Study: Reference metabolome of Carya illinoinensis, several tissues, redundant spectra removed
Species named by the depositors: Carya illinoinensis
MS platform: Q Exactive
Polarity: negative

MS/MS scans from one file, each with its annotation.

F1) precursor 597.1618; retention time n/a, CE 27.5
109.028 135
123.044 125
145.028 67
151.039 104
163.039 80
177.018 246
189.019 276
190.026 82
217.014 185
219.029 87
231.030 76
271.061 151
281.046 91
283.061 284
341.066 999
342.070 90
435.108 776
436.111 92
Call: Likely formula C30H30O13 ([M-H]-, ion C30H29O13-).
Annotated peaks: 219.029: C11H7O5-; 231.030: C12H7O5-; 271.061: C15H11O5-; 281.046: C16H9O5-; 283.061: C16H11O5-; 341.066: C18H13O7-; 435.108: C24H19O8-

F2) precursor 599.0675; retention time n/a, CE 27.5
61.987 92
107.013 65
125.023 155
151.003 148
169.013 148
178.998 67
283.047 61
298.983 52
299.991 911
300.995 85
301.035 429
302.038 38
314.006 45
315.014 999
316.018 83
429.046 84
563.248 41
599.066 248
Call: Likely formula C27H20O16 ([M-H]-, ion C27H19O16-). Class: Tannins.
Candidates for C27H20O16 [M-H]-, with the chance of each: COc1c(OC2OCC(OC(=O)c3cc(O)c(O)c(O)c3)C(O)C2O)cc2c(=O)oc3c(O)c(O)cc4c(=O)oc1c2c34: 0.12; COc1c(O)cc2c(=O)oc3c(O)c(OC4OCC(O)C(OC(=O)c5cc(O)c(O)c(O)c5)C4O)cc4c(=O)oc1c2c34 (in silico): 0.05; none of these: 0.83
Annotated peaks: 283.047: C12H11O8-; 301.035: C15H9O7-; 429.046: C20H13O11-; 599.066: precursor

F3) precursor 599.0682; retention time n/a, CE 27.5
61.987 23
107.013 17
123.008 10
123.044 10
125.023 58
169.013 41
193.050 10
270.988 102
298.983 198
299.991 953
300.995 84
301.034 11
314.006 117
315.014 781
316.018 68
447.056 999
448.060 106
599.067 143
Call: Likely formula C27H20O16 ([M-H]-, ion C27H19O16-). Class: Tannins.
Candidates for C27H20O16 [M-H]-, with the chance of each: COc1c(OC2OCC(OC(=O)c3cc(O)c(O)c(O)c3)C(O)C2O)cc2c(=O)oc3c(O)c(O)cc4c(=O)oc1c2c34: 0.12; COc1c(O)cc2c(=O)oc3c(O)c(OC4OCC(O)C(OC(=O)c5cc(O)c(O)c(O)c5)C4O)cc4c(=O)oc1c2c34 (in silico): 0.05; none of these: 0.83
Annotated peaks: 447.056: C20H15O12-; 599.067: precursor

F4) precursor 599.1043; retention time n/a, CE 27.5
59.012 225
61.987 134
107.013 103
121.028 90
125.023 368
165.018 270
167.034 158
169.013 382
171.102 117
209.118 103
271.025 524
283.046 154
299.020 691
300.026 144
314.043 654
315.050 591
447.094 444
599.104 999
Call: The ion is C28H23O15-. Class: Flavonoids.
Annotated peaks: 167.034: C8H7O4-; 283.046: C12H11O8-; 314.043: C16H10O7-•; 315.050: C16H11O7-; 447.094: C21H19O11-; 599.104: precursor

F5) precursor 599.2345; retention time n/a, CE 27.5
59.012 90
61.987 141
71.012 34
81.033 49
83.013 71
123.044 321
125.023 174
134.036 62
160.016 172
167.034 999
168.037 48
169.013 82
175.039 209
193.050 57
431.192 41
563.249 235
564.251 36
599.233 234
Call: Level 4: C28H30F3N8O4-.
Annotated peaks: 123.044: C5H5N3O-•; 125.023: C4H3N3O2-•; 134.036: C6H4N3O-; 599.233: precursor

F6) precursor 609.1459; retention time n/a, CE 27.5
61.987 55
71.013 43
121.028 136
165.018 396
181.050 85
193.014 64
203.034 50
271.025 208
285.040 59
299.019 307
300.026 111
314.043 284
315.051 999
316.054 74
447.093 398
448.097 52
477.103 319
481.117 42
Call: Likely formula C27H30O16 ([M-H]-, ion C27H29O16-). Class: Flavonoids.
Annotated peaks: 193.014: C9H5O5-; 285.040: C15H9O6-; 314.043: C16H10O7-•; 315.051: C16H11O7-; 447.093: C21H19O11-; 477.103: C22H21O12-

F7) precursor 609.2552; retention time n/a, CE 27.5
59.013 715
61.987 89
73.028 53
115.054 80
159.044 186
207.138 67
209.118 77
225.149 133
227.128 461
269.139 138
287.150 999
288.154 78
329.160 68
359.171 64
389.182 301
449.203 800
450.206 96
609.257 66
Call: The ion is C30H41O13-.
Annotated peaks: 207.138: C13H19O2-; 209.118: C12H17O3-; 225.149: C13H21O3-; 227.128: C12H19O4-; 269.139: C14H21O5-; 287.150: C14H23O6-; 359.171: C17H27O8-; 389.182: C18H29O9-; 449.203: C20H33O11-; 609.257: precursor

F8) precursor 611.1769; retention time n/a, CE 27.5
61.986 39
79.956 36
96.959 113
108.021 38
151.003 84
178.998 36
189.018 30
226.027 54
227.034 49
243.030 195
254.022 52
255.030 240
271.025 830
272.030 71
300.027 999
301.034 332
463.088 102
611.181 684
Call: Likely formula C31H32O13 ([M-H]-, ion C31H31O13-). Class: Flavonoids.
Annotated peaks: 227.034: C13H7O4-; 243.030: C13H7O5-; 300.027: C15H8O7-•; 463.088: C21H19O12-; 611.181: precursor

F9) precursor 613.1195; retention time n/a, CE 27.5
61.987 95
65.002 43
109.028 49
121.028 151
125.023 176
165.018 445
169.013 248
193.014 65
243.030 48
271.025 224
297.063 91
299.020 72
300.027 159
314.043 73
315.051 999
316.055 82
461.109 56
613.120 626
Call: Likely formula C29H26O15 ([M-H]-, ion C29H25O15-). Class: Flavonoids.
Candidates for C29H26O15 [M-H]-, with the chance of each: COc1cc(O)c2c(=O)c(OC3OC(C)C(O)C(O)C3OC(=O)c3cc(O)c(O)c(O)c3)c(-c3ccc(O)c(O)c3)oc2c1 (in silico): 0.08; COc1cc(O)c2c(=O)c(OC3OC(C)C(O)C(OC(=O)c4cc(O)c(O)c(O)c4)C3O)c(-c3ccc(O)c(O)c3)oc2c1 (in silico): 0.04; none of these: 0.88
Annotated peaks: 193.014: C9H5O5-; 243.030: C13H7O5-; 297.063: C13H13O8-; 300.027: C15H8O7-•; 315.051: C16H11O7-; 461.109: C22H21O11-; 613.120: precursor

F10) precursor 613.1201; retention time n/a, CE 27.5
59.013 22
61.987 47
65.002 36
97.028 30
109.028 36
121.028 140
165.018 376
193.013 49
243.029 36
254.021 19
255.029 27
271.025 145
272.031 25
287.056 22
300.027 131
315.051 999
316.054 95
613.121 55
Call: Likely formula C29H26O15 ([M-H]-, ion C29H25O15-). Class: Flavonoids.
Candidates for C29H26O15 [M-H]-, with the chance of each: COc1cc(O)c2c(=O)c(OC3OC(C)C(O)C(O)C3OC(=O)c3cc(O)c(O)c(O)c3)c(-c3ccc(O)c(O)c3)oc2c1 (in silico): 0.08; COc1cc(O)c2c(=O)c(OC3OC(C)C(O)C(OC(=O)c4cc(O)c(O)c(O)c4)C3O)c(-c3ccc(O)c(O)c3)oc2c1 (in silico): 0.04; none of these: 0.88
Annotated peaks: 300.027: C15H8O7-•; 315.051: C16H11O7-; 613.121: precursor

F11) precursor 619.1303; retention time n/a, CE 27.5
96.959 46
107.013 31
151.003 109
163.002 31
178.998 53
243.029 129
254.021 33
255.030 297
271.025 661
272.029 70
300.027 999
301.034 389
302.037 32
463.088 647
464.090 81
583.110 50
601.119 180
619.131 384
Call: Likely formula C28H28O16 ([M-H]-, ion C28H27O16-). Class: Flavonoids.
Candidates for C28H28O16 [M-H]-, with the chance of each: O=C(OCC1OC(Oc2c(-c3ccc(O)c(O)c3)oc3cc(O)cc(O)c3c2=O)C(O)C(O)C1O)C1=CC(O)C(O)C(O)C1 (in silico): 0.13; COC1C(Oc2c(-c3ccc(O)c(O)c3)oc3cc(O)cc(O)c3c2=O)OC(COC2=C(O)C(O)=C(O)C(C)O2)C(O)C1O: 0.04; none of these: 0.83
Annotated peaks: 243.029: C13H7O5-; 300.027: C15H8O7-•; 463.088: C21H19O12-; 583.110: C28H23O14- (2 H2O lost); 601.119: C28H25O15- (H2O lost); 619.131: precursor

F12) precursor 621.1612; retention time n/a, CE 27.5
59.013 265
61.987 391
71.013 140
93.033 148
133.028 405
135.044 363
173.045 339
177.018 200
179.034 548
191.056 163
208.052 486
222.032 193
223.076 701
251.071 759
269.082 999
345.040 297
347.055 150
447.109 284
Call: The ion is C32H29O13-.
Annotated peaks: 179.034: C9H7O4-; 191.056: C7H11O6-; 208.052: C14H8O2-•; 223.076: C15H11O2-; 251.071: C16H11O3-; 269.082: C16H13O4-; 347.055: C20H11O6-; 447.109: C25H19O8-

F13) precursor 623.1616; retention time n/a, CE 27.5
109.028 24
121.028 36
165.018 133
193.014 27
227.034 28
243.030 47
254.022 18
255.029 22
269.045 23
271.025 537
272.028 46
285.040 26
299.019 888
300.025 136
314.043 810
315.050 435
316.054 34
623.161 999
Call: [M-H]- of isorhamnetin-3-O-rutinoside (C28H32O16); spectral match. COc1cc(-c2oc3cc(O)cc(O)c3c(=O)c2OC2OC(COC3OC(C)C(O)C(O)C3O)C(O)C(O)C2O)ccc1O Ambiguous: Isorhamnetin 3-O-neohesperidoside (COc1cc(-c2oc3cc(O)cc(O)c3c(=O)c2OC2OC(CO)C(O)C(O)C2OC2OC(C)C(O)C(O)C2O)ccc1O) fits too. Belongs to Flavonoids.
Annotated peaks: 227.034: C13H7O4-; 243.030: C13H7O5-; 285.040: C15H9O6-; 314.043: C16H10O7-•; 623.161: precursor

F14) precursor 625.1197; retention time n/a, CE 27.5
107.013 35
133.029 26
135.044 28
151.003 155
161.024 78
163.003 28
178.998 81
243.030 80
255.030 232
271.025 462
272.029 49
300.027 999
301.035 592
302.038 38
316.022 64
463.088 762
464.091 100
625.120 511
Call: [M-H]- of C30H26O15: 3-O-beta-(6''-trans-caffeoyl)-galactopyranosyl quercetin, O=C(C=Cc1ccc(O)c(O)c1)OCC1OC(Oc2c(-c3ccc(O)c(O)c3)oc3cc(O)cc(O)c3c2=O)C(O)C(O)C1O, or an isomer much like it. Class: Flavonoids.
Candidates for C30H26O15 [M-H]-, with the chance of each: 3-O-beta-(6''-trans-caffeoyl)-galactopyranosyl quercetin, O=C(C=Cc1ccc(O)c(O)c1)OCC1OC(Oc2c(-c3ccc(O)c(O)c3)oc3cc(O)cc(O)c3c2=O)C(O)C(O)C1O: 0.17; O=C(C=Cc1ccc(O)c(O)c1)OC1C(Oc2c(-c3ccc(O)c(O)c3)oc3cc(O)cc(O)c3c2=O)OC(CO)C(O)C1O: 0.14; none of these: 0.69
Annotated peaks: 243.030: C13H7O5-; 300.027: C15H8O7-•; 463.088: C21H19O12-; 625.120: precursor

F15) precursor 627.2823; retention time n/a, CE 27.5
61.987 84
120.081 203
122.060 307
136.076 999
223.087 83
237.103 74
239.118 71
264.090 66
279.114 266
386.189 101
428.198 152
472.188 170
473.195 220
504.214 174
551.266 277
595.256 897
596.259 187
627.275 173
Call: Likely formula C35H40N4O7 ([M-H]-, ion C35H39N4O7-). Class: Tetrapyrroles and derivatives.
Candidates for C35H40N4O7 [M-H]-, with the chance of each: C=CC1=C(C)C(Cc2[nH]c(C3c4[nH]c(Cc5[nH]c(C=O)c(C)c5CC)c(C)c4C(=O)C3C(=O)OC)c(CCC(=O)O)c2C)NC1=O (in silico): 0.16; none of these: 0.84
Annotated peaks: 122.060: C5H6N4-•; 136.076: C6H8N4-•; 223.087: C14H11N2O-; 237.103: C15H13N2O-; 279.114: C17H15N2O2-; 386.189: C24H24N3O2-; 428.198: C26H26N3O3-; 472.188: C27H26N3O5-; 504.214: C28H30N3O6-; 551.266: C33H35N4O4- (C2H4O3 lost); 595.256: C34H35N4O6- (CH4O lost)

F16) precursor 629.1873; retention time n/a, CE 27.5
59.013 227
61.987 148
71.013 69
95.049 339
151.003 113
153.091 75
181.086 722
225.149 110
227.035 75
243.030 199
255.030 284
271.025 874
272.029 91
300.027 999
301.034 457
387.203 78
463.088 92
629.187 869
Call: The ion is C31H33O14-. Class: Flavonoids.
Annotated peaks: 225.149: C13H21O3-; 227.035: C13H7O4-; 243.030: C13H7O5-; 300.027: C15H8O7-•; 463.088: C21H19O12-; 629.187: precursor

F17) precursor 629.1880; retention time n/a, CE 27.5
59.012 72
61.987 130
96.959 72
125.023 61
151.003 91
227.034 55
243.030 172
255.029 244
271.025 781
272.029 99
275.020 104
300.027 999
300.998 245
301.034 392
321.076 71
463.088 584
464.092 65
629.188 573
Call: The ion is C31H33O14-. Class: Flavonoids.
Annotated peaks: 227.034: C13H7O4-; 243.030: C13H7O5-; 275.020: C13H7O7-; 300.027: C15H8O7-•; 463.088: C21H19O12-; 629.188: precursor

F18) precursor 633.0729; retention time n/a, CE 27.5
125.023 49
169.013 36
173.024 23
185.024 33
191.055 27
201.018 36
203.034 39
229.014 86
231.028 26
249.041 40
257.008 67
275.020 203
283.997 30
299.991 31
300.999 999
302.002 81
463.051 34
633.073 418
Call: Likely formula C27H22O18 ([M-H]-, ion C27H21O18-). Class: Tannins.
Annotated peaks: 249.041: C12H9O6-; 275.020: C13H7O7-; 633.073: precursor

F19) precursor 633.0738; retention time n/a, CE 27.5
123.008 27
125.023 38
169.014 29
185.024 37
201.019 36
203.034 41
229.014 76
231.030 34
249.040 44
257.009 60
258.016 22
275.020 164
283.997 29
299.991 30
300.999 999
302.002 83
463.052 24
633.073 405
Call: Likely formula C27H22O18 ([M-H]-, ion C27H21O18-). Class: Tannins.
Annotated peaks: 249.040: C12H9O6-; 275.020: C13H7O7-; 633.073: precursor

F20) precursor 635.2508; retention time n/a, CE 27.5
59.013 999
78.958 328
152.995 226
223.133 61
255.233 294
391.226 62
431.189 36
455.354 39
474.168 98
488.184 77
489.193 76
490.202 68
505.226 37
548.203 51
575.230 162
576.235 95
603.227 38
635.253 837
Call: The ion is C36H35N4O7-. Class: Tetrapyrroles and derivatives.
Annotated peaks: 223.133: C13H19O3-; 474.168: C26H24N3O6-; 488.184: C27H26N3O6-; 490.202: C32H28NO4-; 575.230: C34H31N4O5- (C2H4O2 lost); 635.253: precursor

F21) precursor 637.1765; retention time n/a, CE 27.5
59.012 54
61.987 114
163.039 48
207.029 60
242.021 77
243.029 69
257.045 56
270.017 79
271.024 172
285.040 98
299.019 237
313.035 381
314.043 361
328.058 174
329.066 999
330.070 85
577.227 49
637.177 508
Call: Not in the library, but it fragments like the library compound (COc1cc(-c2oc3cc(O)cc(O)c3c(=O)c2OCC2OC(OC3OC(C)C(O)C(O)C3O)C(O)C(O)C2O)ccc1O) offset by +14.0157 = +CH2. That gives C29H34O16 ([M-H]-). The scaffold is a hypothesis.
Annotated peaks: 243.029: C13H7O5-; 257.045: C14H9O5-; 285.040: C15H9O6-; 313.035: C16H9O7-; 314.043: C16H10O7-•; 328.058: C17H12O7-•; 329.066: C17H13O7-; 637.177: precursor

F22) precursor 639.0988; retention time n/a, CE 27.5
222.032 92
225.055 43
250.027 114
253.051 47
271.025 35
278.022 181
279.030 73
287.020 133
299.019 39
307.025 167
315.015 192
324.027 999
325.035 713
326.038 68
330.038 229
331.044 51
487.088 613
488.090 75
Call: Likely formula C30H24O16 ([M-H]-, ion C30H23O16-).
Candidates for C30H24O16 [M-H]-, with the chance of each: O=C(OCC1OC(Oc2cc3c(oc(=O)c4cc(O)c(O)c(O)c43)c3cccc(O)c23)C(O)C(O)C1O)c1cc(O)c(O)c(O)c1: 0.45; O=C(OC1C(O)C(CO)OC(Oc2c3c(O)cccc3c(O)c3oc(=O)c4cc(O)c(O)cc4c23)C1O)c1cc(O)c(O)c(O)c1 (in silico): 0.05; O=C(OC1C(Oc2cc3c(oc(=O)c4cc(O)c(O)c(O)c43)c3cccc(O)c23)OC(CO)C(O)C1O)c1cc(O)c(O)c(O)c1 (in silico): 0.04; none of these: 0.46
Annotated peaks: 225.055: C14H9O3-; 253.051: C15H9O4-; 330.038: C16H10O8-•; 487.088: C23H19O12-

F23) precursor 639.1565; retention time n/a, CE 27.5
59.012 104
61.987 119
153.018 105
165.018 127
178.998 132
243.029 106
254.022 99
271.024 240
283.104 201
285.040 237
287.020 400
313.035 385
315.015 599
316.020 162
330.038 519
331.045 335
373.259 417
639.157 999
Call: The ion is C28H31O17-.
Annotated peaks: 283.104: C10H19O9-; 285.040: C15H9O6-; 313.035: C16H9O7-; 330.038: C16H10O8-•; 639.157: precursor

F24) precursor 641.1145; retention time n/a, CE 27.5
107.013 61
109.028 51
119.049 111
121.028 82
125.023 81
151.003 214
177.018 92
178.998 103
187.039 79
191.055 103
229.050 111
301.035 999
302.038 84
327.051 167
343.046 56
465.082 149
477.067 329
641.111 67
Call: Likely formula C30H26O16 ([M-H]-, ion C30H25O16-).
Annotated peaks: 229.050: C13H9O4-; 301.035: C15H9O7-; 327.051: C17H11O7-; 343.046: C17H11O8-; 465.082: C24H17O10-; 477.067: C21H17O13-; 641.111: precursor

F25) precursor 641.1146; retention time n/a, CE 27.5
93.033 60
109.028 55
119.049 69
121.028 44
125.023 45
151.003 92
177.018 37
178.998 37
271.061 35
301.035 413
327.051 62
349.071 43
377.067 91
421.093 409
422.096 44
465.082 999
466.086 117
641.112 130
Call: Likely formula C30H26O16 ([M-H]-, ion C30H25O16-).
Annotated peaks: 301.035: C15H9O7-; 327.051: C17H11O7-; 349.071: C20H13O6-; 377.067: C21H13O7-; 421.093: C23H17O8-; 465.082: C24H17O10-; 641.112: precursor

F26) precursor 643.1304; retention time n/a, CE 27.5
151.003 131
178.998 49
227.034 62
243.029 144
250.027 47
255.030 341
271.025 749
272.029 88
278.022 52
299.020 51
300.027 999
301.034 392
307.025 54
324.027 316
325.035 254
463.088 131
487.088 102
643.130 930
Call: Likely formula C30H28O16 ([M-H]-, ion C30H27O16-). Class: Flavonoids.
Annotated peaks: 227.034: C13H7O4-; 243.029: C13H7O5-; 300.027: C15H8O7-•; 463.088: C21H19O12-; 487.088: C23H19O12-; 643.130: precursor

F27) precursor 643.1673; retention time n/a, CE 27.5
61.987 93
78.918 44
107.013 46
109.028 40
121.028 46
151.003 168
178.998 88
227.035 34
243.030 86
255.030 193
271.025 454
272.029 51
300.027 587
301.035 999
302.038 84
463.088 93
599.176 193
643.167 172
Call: Likely formula C31H32O15 ([M-H]-, ion C31H31O15-). Class: Flavonoids.
Annotated peaks: 243.030: C13H7O5-; 300.027: C15H8O7-•; 301.035: C15H9O7-; 463.088: C21H19O12-; 599.176: C30H31O13- (CO2 lost); 643.167: precursor

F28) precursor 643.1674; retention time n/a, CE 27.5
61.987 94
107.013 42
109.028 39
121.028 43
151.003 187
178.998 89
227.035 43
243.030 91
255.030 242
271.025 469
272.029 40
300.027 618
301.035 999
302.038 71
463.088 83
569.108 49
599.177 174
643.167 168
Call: Likely formula C31H32O15 ([M-H]-, ion C31H31O15-). Class: Flavonoids.
Annotated peaks: 227.035: C13H7O4-; 243.030: C13H7O5-; 300.027: C15H8O7-•; 301.035: C15H9O7-; 463.088: C21H19O12-; 599.177: C30H31O13- (CO2 lost); 643.167: precursor

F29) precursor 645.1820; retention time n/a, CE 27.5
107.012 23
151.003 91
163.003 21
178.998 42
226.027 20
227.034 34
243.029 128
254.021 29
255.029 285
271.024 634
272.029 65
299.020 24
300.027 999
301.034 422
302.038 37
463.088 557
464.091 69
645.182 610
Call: Likely formula C31H34O15 ([M-H]-, ion C31H33O15-). Class: Flavonoids.
Annotated peaks: 243.029: C13H7O5-; 300.027: C15H8O7-•; 463.088: C21H19O12-; 645.182: precursor
